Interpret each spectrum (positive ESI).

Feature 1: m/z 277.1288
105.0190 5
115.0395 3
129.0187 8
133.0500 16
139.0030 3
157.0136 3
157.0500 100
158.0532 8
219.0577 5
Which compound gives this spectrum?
C12H20O7, seen as [M+H]+. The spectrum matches Triethyl citrate, CCOC(=O)CC(O)(CC(=O)OCC)C(=O)OCC (MSI level 2). (Organic acids and derivatives / Carboxylic acids and derivatives). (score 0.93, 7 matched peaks). Eluted at 0.0 min.
Peak assignments: 105.0190 C3H5O4+; 115.0395 C5H7O3+; 129.0187 C5H5O4+; 133.0500 C5H9O4+

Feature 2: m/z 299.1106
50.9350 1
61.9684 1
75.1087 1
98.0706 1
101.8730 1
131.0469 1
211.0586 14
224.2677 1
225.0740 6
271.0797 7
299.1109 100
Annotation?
Triethyl citrate, CCOC(=O)CC(O)(CC(=O)OCC)C(=O)OCC; C12H20O7, [M+Na]+. No standard was run. Class: Carboxylic acids and derivatives. Confidence 0.90. Eluted at 0.2 min.
Peak assignments: 131.0469 C7H8NaO+; 211.0586 C8H12NaO5+; 225.0740 C9H14NaO5+; 271.0797 C10H16NaO7+; 299.1109 C12H20NaO7+ precursor
Ranked candidates for C12H20O7 [M+Na]+: 0.90 Triethyl citrate, CCOC(=O)CC(O)(CC(=O)OCC)C(=O)OCC; 0.10 something else

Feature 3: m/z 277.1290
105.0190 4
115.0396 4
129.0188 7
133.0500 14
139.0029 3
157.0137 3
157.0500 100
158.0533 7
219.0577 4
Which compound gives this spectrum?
[M+H]+ of Triethyl citrate (C12H20O7); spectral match. C(C)OC(=O)C(O)(CC(=O)OCC)CC(=O)OCC. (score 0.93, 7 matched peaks). Eluted at 0.6 min.
Peak assignments: 105.0190 C3H5O4+; 115.0396 C5H7O3+; 129.0188 C5H5O4+; 133.0500 C5H9O4+

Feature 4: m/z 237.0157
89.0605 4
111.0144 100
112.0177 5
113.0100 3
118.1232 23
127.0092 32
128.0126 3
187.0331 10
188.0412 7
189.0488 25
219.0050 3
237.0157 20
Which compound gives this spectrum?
C10H9N2OS2+; most likely C10H8N2OS2 as [M+H]+. No structure assigned. Class: Pyridines and derivatives. Confidence 0.82. Eluted at 1.4 min.
Peak assignments: 111.0144 C5H5NS+•; 127.0092 C5H5NOS+•; 187.0331 C10H7N2S+; 189.0488 C10H9N2S+; 237.0157 C10H9N2OS2+ precursor
Ranked candidates for C10H8N2OS2 [M+H]+: 0.43 2-pyridin-2-ylsulfinylsulfanylpyridine, [O-][S+](Sc1ccccn1)c1ccccn1; 0.07 1-oxido-2-(pyridin-2-yldisulfanyl)pyridin-1-ium, [O-][n+]1ccccc1SSc1ccccn1; 0.04 4-pyridin-4-ylsulfinylsulfanylpyridine, O=S(Sc1ccncc1)c1ccncc1; 0.46 something else

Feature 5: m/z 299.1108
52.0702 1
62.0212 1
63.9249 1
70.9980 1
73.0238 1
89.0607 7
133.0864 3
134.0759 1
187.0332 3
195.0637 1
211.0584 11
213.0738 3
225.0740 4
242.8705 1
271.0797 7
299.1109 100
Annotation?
[M+Na]+ of C12H20O7: Triethyl citrate, CCOC(=O)CC(O)(CC(=O)OCC)C(=O)OCC, or an isomer much like it. Class: Carboxylic acids and derivatives. Confidence 0.91. Eluted at 1.5 min.
Peak assignments: 89.0607 C4H9O2+; 133.0864 C6H13O3+; 195.0637 C8H12NaO4+; 211.0584 C8H12NaO5+; 213.0738 C8H14NaO5+; 225.0740 C9H14NaO5+; 271.0797 C10H16NaO7+; 299.1109 C12H20NaO7+ precursor
Ranked candidates for C12H20O7 [M+Na]+: 0.47 Triethyl citrate, CCOC(=O)CC(O)(CC(=O)OCC)C(=O)OCC; 0.53 something else

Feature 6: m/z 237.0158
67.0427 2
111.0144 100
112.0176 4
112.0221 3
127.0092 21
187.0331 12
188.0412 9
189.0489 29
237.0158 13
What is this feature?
C10H9N2OS2+; most likely C10H8N2OS2 as [M+H]+. No structure assigned. Confidence 0.83. Eluted at 3.2 min.
Peak assignments: 111.0144 C5H5NS+•; 127.0092 C5H5NOS+•; 187.0331 C10H7N2S+; 189.0489 C10H9N2S+; 237.0158 C10H9N2OS2+ precursor
Ranked candidates for C10H8N2OS2 [M+H]+: 0.43 2-pyridin-2-ylsulfinylsulfanylpyridine, [O-][S+](Sc1ccccn1)c1ccccn1; 0.07 1-oxido-2-(pyridin-2-yldisulfanyl)pyridin-1-ium, [O-][n+]1ccccc1SSc1ccccn1; 0.04 4-pyridin-4-ylsulfinylsulfanylpyridine, O=S(Sc1ccncc1)c1ccncc1; 0.46 something else

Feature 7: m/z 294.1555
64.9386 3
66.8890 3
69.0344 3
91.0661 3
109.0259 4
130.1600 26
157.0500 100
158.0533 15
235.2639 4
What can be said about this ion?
Composition C12H24NO7+; not identified further. Class: Carboxylic acids and derivatives. Confidence 1.00. Eluted at 6.8 min.

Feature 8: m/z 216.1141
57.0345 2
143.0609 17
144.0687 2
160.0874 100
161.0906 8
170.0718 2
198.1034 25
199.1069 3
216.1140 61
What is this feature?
C12H14N3O+; most likely C12H13N3O as [M+H]+. No structure assigned. Confidence 1.00. Eluted at 6.9 min.
Peak assignments: 143.0609 C9H7N2+; 160.0874 C9H10N3+; 198.1034 C12H12N3+; 216.1140 C12H14N3O+ precursor
Ranked candidates for C12H13N3O [M+H]+: 0.19 CCC(=O)NNc1ccc2ccccc2n1 (in silico); 0.81 something else

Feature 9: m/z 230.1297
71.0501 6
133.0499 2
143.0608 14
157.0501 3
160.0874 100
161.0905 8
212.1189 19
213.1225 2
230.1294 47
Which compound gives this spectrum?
C13H16N3O+; most likely C13H15N3O as [M+H]+. No structure assigned. Confidence 0.99. Eluted at 7.5 min.
Peak assignments: 71.0501 C4H7O+; 143.0608 C9H7N2+; 160.0874 C9H10N3+; 212.1189 C13H14N3+; 230.1294 C13H16N3O+ precursor
Ranked candidates for C13H15N3O [M+H]+: 0.09 CCCC(=O)NNc1ccc2ccccc2n1 (in silico); 0.04 CC(C)C(=O)NNc1ccc2ccccc2n1 (in silico); 0.87 something else

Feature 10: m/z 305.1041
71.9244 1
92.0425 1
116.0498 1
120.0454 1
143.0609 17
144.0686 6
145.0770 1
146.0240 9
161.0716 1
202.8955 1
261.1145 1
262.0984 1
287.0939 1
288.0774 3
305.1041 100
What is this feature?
C17H13N4O2+; most likely C17H12N4O2 as [M+H]+. No structure assigned. Class: Diazanaphthalenes. Confidence 0.93. Eluted at 8.2 min.
Peak assignments: 143.0609 C9H7N2+; 144.0686 C9H8N2+•; 145.0770 C9H9N2+; 161.0716 C9H9N2O+; 262.0984 C16H12N3O+; 287.0939 C17H11N4O+; 288.0774 C17H10N3O2+; 305.1041 C17H13N4O2+ precursor
Ranked candidates for C17H12N4O2 [M+H]+: 0.19 O=c1[nH]c2ccccc2c(=O)n1N=Cc1c[nH]c2ccccc12; 0.14 O=c1[nH]c2ccccc2c(=O)n1Nc1ccc2ccccc2n1 (in silico); 0.67 something else

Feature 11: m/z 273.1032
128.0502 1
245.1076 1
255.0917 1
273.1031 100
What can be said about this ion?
C18H13N2O+; most likely C18H12N2O as [M+H]+. No structure assigned. Confidence 0.97. Eluted at 9.3 min.
Peak assignments: 128.0502 C9H6N+; 245.1076 C17H13N2+; 255.0917 C18H11N2+; 273.1031 C18H13N2O+ precursor
Ranked candidates for C18H12N2O [M+H]+: 0.21 3-(quinolin-2-ylmethylidene)-1H-indol-2-one, O=C1Nc2ccccc2C1=Cc1ccc2ccccc2n1; 0.04 2-quinolin-2-ylquinolin-3-ol, Oc1cc2ccccc2nc1-c1ccc2ccccc2n1; 0.75 something else

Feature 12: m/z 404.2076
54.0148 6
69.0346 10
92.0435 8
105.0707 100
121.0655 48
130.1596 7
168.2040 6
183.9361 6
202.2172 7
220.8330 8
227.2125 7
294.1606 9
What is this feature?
C22H30NO6+; most likely C22H26O6 as [M+NH4]+. No structure assigned. Confidence 0.92. Eluted at 9.3 min.
Peak assignments: 69.0346 C4H5O+; 105.0707 C8H9+; 121.0655 C8H9O+
Ranked candidates for C22H26O6 [M+NH4]+: 0.47 Cc1ccc(C2OC3COC(c4ccc(C)cc4)OC3C(C(O)CO)O2)cc1; 0.09 Cc1ccc(C2OCC(C(O)C(O)C3COC(c4ccc(C)cc4)O3)O2)cc1; 0.04 Cc1ccccc1C1OC2COC(c3ccccc3C)OC2C(C(O)CO)O1; 0.03 Cc1ccc(C2OCC(C3OC(c4ccc(C)cc4)OC3C(O)CO)O2)cc1; 0.37 something else

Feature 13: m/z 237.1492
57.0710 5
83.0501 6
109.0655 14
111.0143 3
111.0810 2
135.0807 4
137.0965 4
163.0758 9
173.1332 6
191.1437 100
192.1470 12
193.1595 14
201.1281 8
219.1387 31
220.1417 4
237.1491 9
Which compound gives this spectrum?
C14H21O3+; most likely C14H20O3 as [M+H]+. No structure assigned. Confidence 0.97. Eluted at 9.4 min.
Peak assignments: 57.0710 C4H9+; 83.0501 C5H7O+; 109.0655 C7H9O+; 163.0758 C10H11O2+; 173.1332 C13H17+; 191.1437 C13H19O+; 193.1595 C13H21O+; 201.1281 C14H17O+; 219.1387 C14H19O2+; 237.1491 C14H21O3+ precursor

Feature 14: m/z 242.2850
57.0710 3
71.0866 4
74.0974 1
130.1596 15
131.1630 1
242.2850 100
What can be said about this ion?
Composition C16H36N+; not identified further. Confidence 1.00. Eluted at 9.5 min.
Peak assignments: 57.0710 C4H9+; 71.0866 C5H11+; 74.0974 C4H12N+; 130.1596 C8H20N+; 242.2850 C16H36N+ precursor

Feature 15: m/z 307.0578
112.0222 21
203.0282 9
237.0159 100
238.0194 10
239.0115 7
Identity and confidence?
Formula only (level 4): C14H14N2O2S2, [M+H]+. Eluted at 10.0 min.
Peak assignments: 112.0222 C5H6NS+; 203.0282 C10H7N2OS+; 237.0159 C10H9N2OS2+

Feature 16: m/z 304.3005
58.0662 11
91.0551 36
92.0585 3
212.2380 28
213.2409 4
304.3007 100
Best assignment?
[M]+ of C21H38N: Benzododecinium, CCCCCCCCCCCC[N+](C)(C)Cc1ccccc1, or an isomer much like it. Class: Benzene and substituted derivatives. Confidence 0.96. Eluted at 10.7 min.
Peak assignments: 58.0662 C3H8N+; 91.0551 C7H7+; 212.2380 C14H30N+; 304.3007 C21H38N+ precursor
Ranked candidates for C21H38N [M]+: 0.96 Benzododecinium, CCCCCCCCCCCC[N+](C)(C)Cc1ccccc1; 0.04 something else

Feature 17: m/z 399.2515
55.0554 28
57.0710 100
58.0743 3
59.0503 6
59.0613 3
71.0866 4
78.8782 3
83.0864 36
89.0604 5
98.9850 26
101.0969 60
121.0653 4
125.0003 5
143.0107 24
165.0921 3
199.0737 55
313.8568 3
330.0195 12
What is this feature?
[M+H]+, C18H39O7P, C(COCCCC)OP(=O)(OCCOCCCC)OCCOCCCC, Tri(butoxyethyl)phosphate [level 2]. Class: Organic acids and derivatives / Organic phosphoric acids and derivatives. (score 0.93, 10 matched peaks). Eluted at 11.0 min.
Peak assignments: 55.0554 C4H7+; 57.0710 C4H9+; 59.0503 C3H7O+; 83.0864 C6H11+; 89.0604 C4H9O2+; 98.9850 H4O4P+; 101.0969 C6H13O+; 125.0003 C2H6O4P+; 143.0107 C2H8O5P+; 199.0737 C6H16O5P+

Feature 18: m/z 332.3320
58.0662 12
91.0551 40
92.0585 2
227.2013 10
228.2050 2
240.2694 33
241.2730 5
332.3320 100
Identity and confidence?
[M]+ of C23H42N: Benzyl-dimethyl-tetradecylammonium, CCCCCCCCCCCCCC[N+](C)(C)Cc1ccccc1, or an isomer much like it. Class: Benzene and substituted derivatives. Confidence 0.96. Eluted at 11.7 min.
Peak assignments: 58.0662 C3H8N+; 91.0551 C7H7+; 240.2694 C16H34N+; 332.3320 C23H42N+ precursor
Ranked candidates for C23H42N [M]+: 0.96 Benzyl-dimethyl-tetradecylammonium, CCCCCCCCCCCCCC[N+](C)(C)Cc1ccccc1; 0.04 something else

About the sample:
Source: Homo sapiens
Mass spectrometer: Q Exactive
Sample: material: cultured cells
Study: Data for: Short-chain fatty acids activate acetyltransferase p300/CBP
